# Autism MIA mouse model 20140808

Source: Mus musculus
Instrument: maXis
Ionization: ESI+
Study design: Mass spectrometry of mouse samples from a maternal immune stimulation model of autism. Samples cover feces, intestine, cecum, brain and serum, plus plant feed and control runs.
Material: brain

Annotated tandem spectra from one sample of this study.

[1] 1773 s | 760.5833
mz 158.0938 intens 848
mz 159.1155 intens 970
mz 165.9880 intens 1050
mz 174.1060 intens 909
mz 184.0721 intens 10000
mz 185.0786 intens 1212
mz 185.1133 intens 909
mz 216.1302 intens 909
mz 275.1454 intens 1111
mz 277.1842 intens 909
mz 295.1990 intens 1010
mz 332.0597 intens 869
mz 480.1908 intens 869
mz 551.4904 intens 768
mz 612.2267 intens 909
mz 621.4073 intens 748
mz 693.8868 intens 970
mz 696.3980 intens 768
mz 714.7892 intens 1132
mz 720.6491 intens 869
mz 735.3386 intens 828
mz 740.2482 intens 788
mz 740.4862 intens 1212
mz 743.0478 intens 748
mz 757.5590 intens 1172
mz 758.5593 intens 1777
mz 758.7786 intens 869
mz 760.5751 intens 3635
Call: [M+H]+ of PC 34:1, C42H82NO8P. Estimated probability 1.00.

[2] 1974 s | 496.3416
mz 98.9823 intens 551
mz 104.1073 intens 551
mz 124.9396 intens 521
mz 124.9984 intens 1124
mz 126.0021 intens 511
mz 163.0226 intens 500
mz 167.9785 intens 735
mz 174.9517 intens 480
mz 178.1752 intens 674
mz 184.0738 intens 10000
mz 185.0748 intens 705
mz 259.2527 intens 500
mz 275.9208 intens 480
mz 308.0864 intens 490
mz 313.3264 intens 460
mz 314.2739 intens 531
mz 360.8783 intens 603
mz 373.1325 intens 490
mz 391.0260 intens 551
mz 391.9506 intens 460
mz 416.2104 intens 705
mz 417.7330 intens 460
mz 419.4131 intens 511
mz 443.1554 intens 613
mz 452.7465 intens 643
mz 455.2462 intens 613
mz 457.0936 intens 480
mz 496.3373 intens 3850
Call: Composition C24H51NO7P+; not identified further. Estimated probability 0.97.
